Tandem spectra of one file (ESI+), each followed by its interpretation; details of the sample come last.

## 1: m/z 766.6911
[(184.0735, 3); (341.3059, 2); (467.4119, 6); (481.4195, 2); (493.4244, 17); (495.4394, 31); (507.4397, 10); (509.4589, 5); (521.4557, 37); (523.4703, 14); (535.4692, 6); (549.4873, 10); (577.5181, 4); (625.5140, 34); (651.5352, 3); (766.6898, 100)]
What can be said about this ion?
Lipid: TG 44:1 (C47H88O6, [M+NH4]+). RT = 9.7 min.
Peak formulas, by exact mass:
  766.6898 precursor
  577.5181 C37H69O4+
  549.4873 C35H65O4+
  523.4703 C33H63O4+
  521.4557 C33H61O4+
  509.4589 C32H61O4+
  507.4397 C32H59O4+
  495.4394 C31H59O4+
  493.4244 C31H57O4+
  467.4119 C29H55O4+
  341.3059 C21H41O3+

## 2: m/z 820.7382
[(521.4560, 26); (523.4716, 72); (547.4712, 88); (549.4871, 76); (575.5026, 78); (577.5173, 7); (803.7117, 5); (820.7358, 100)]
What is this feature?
[M+NH4]+ of TG 48:2, C51H94O6 (rule-based lipid annotation). RT = 10.1 min.
Peak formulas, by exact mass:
  820.7358 precursor
  803.7117 C51H95O6+ (NH3 lost)
  577.5173 C37H69O4+
  575.5026 C37H67O4+
  549.4871 C35H65O4+
  547.4712 C35H63O4+
  523.4716 C33H63O4+
  521.4560 C33H61O4+

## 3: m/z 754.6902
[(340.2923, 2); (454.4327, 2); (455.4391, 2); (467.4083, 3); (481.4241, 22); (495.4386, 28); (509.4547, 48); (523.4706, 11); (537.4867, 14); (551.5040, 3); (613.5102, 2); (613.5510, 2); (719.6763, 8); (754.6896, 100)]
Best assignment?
triacylglycerol; TG 43:0; C46H88O6; [M+NH4]+. RT = 9.9 min.
Peak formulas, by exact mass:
  754.6896 precursor
  551.5040 C35H67O4+
  537.4867 C34H65O4+
  523.4706 C33H63O4+
  509.4547 C32H61O4+
  495.4386 C31H59O4+
  481.4241 C30H57O4+
  467.4083 C29H55O4+

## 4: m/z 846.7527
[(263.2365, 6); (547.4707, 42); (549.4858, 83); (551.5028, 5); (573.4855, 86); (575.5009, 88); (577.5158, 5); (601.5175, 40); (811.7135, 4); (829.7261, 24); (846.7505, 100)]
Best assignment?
triacylglycerol; TG 50:3; C53H96O6; [M+NH4]+. RT = 10.1 min.
Peak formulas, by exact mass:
  846.7505 precursor
  829.7261 C53H97O6+ (NH3 lost)
  601.5175 C39H69O4+
  575.5009 C37H67O4+
  573.4855 C37H65O4+
  551.5028 C35H67O4+
  549.4858 C35H65O4+
  547.4707 C35H63O4+
  263.2365 C18H31O+

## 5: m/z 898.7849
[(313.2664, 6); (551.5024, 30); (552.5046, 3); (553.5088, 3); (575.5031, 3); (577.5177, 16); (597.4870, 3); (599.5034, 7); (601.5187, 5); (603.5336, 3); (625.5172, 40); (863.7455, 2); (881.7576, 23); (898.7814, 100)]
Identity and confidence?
triacylglycerol; TG 54:5; C57H100O6; [M+NH4]+. RT = 10.3 min.
Peak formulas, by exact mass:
  898.7814 precursor
  881.7576 C57H101O6+ (NH3 lost)
  863.7455 C57H99O5+ (H2O + NH3 lost)
  625.5172 C41H69O4+
  603.5336 C39H71O4+
  601.5187 C39H69O4+
  599.5034 C39H67O4+
  597.4870 C39H65O4+
  577.5177 C37H69O4+
  575.5031 C37H67O4+
  551.5024 C35H67O4+

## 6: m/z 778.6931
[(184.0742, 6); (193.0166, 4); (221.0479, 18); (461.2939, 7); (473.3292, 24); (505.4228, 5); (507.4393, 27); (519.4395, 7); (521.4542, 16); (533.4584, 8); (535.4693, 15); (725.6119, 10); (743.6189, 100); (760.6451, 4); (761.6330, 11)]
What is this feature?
[M+NH4]+ of TG 45:2, C48H88O6 (rule-based lipid annotation). RT = 9.8 min.
Peak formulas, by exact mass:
  533.4584 C34H61O4+
  521.4542 C33H61O4+
  519.4395 C33H59O4+
  507.4393 C32H59O4+

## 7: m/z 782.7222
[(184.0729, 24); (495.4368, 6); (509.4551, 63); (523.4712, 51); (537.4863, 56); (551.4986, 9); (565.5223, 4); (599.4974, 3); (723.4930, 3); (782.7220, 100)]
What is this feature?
triacylglycerol; TG 45:0; C48H92O6; [M+NH4]+. RT = 10.2 min.
Peak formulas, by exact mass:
  782.7220 precursor
  565.5223 C36H69O4+
  537.4863 C34H65O4+
  523.4712 C33H63O4+
  509.4551 C32H61O4+

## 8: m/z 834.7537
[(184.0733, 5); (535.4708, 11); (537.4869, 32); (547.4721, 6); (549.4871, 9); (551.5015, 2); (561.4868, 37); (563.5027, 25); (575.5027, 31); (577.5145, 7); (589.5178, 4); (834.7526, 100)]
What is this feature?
[M+NH4]+ of TG 49:2, C52H96O6 (rule-based lipid annotation). RT = 10.3 min.
Peak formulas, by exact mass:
  834.7526 precursor
  589.5178 C38H69O4+
  575.5027 C37H67O4+
  563.5027 C36H67O4+
  561.4868 C36H65O4+
  551.5015 C35H67O4+
  549.4871 C35H65O4+
  547.4721 C35H63O4+
  537.4869 C34H65O4+
  535.4708 C34H63O4+

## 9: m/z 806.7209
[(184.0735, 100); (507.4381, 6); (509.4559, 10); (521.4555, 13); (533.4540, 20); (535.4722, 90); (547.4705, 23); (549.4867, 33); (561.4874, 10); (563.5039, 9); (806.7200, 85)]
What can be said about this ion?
triacylglycerol; TG 47:2; C50H92O6; [M+NH4]+. Sum composition; the individual chains are not resolved. RT = 10.0 min.
Peak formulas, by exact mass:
  806.7200 precursor
  563.5039 C36H67O4+
  561.4874 C36H65O4+
  549.4867 C35H65O4+
  547.4705 C35H63O4+
  535.4722 C34H63O4+
  521.4555 C33H61O4+
  509.4559 C32H61O4+

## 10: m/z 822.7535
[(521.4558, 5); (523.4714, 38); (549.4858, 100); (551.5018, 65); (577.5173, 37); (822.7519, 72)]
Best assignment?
Level 3: TG 48:1 | C51H96O6 | [M+NH4]+. RT = 10.3 min.
Peak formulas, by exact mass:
  822.7519 precursor
  577.5173 C37H69O4+
  551.5018 C35H67O4+
  549.4858 C35H65O4+
  523.4714 C33H63O4+
  521.4558 C33H61O4+

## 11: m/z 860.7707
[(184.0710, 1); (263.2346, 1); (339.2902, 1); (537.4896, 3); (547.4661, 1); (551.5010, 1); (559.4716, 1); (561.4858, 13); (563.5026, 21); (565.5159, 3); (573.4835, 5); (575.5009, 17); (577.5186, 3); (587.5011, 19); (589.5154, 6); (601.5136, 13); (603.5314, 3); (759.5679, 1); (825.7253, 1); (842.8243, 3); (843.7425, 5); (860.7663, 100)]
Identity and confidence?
Lipid: TG 51:3 (C54H98O6, [M+NH4]+). RT = 10.3 min.
Peak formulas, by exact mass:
  860.7663 precursor
  843.7425 C54H99O6+ (NH3 lost)
  587.5011 C38H67O4+
  577.5186 C37H69O4+
  575.5009 C37H67O4+
  563.5026 C36H67O4+
  561.4858 C36H65O4+
  559.4716 C36H63O4+
  551.5010 C35H67O4+
  537.4896 C34H65O4+
  339.2902 C21H39O3+

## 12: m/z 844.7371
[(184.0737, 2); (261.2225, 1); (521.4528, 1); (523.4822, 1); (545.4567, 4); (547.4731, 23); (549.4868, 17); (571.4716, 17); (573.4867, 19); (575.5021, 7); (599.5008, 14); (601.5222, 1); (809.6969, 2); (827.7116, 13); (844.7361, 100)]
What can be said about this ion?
Lipid: TG 50:4 (C53H94O6, [M+NH4]+). Sum composition; the individual chains are not resolved. RT = 10.0 min.
Peak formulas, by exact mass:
  844.7361 precursor
  827.7116 C53H95O6+ (NH3 lost)
  601.5222 C39H69O4+
  599.5008 C39H67O4+
  575.5021 C37H67O4+
  573.4867 C37H65O4+
  571.4716 C37H63O4+
  549.4868 C35H65O4+
  547.4731 C35H63O4+
  545.4567 C35H61O4+
  261.2225 C18H29O+

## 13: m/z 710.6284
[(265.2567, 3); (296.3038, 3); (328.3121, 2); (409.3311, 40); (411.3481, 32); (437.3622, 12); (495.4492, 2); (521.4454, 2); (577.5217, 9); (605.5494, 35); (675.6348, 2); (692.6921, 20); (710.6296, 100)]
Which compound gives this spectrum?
triacylglycerol; TG 40:1; C43H80O6; [M+NH4]+. Sum composition; the individual chains are not resolved. RT = 9.2 min.
Peak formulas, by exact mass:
  710.6296 precursor
  605.5494 C39H73O4+
  577.5217 C37H69O4+
  437.3622 C27H49O4+
  411.3481 C25H47O4+
  409.3311 C25H45O4+

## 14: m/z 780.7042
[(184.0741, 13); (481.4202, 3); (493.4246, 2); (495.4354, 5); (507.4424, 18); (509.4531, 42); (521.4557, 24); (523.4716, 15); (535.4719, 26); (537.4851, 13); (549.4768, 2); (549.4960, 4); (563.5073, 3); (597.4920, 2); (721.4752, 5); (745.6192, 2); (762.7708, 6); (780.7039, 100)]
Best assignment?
Lipid: TG 45:1 (C48H90O6, [M+NH4]+). RT = 10.0 min.
Peak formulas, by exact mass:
  780.7039 precursor
  563.5073 C36H67O4+
  535.4719 C34H63O4+
  523.4716 C33H63O4+
  521.4557 C33H61O4+
  507.4424 C32H59O4+
  493.4246 C31H57O4+

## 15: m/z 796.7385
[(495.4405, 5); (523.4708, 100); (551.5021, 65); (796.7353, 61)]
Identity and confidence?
Level 3: TG 46:0 | C49H94O6 | [M+NH4]+. RT = 10.3 min.
Peak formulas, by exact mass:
  796.7353 precursor
  551.5021 C35H67O4+
  523.4708 C33H63O4+
  495.4405 C31H59O4+

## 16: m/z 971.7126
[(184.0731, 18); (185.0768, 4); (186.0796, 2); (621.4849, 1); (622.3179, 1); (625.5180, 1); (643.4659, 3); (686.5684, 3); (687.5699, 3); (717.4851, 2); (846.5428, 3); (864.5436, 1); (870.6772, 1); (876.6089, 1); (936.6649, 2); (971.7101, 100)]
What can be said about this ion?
Unknown. RT = 9.7 min

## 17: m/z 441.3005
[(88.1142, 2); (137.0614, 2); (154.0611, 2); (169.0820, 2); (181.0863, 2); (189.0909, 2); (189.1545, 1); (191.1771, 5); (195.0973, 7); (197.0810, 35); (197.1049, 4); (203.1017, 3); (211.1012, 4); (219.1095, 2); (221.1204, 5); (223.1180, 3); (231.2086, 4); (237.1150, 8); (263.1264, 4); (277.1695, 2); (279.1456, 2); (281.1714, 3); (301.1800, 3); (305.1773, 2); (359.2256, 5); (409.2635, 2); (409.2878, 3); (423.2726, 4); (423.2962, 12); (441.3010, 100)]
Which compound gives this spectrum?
No confident match or formula. RT = 9.9 min

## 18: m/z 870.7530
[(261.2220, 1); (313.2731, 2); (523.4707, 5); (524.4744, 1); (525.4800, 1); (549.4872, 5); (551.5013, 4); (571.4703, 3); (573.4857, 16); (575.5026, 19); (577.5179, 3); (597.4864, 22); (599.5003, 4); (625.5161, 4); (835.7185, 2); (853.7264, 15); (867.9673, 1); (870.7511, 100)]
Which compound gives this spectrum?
triacylglycerol; TG 52:5; C55H96O6; [M+NH4]+. RT = 10.0 min.
Peak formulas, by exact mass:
  870.7511 precursor
  853.7264 C55H97O6+ (NH3 lost)
  835.7185 C55H95O5+ (H2O + NH3 lost)
  597.4864 C39H65O4+
  577.5179 C37H69O4+
  575.5026 C37H67O4+
  573.4857 C37H65O4+
  571.4703 C37H63O4+
  551.5013 C35H67O4+
  549.4872 C35H65O4+
  523.4707 C33H63O4+
  313.2731 C19H37O3+
  261.2220 C18H29O+

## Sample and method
Species: Mus musculus
Sample: genotype: db/m; health: control; enos background: +/+; material: kidney
Dataset: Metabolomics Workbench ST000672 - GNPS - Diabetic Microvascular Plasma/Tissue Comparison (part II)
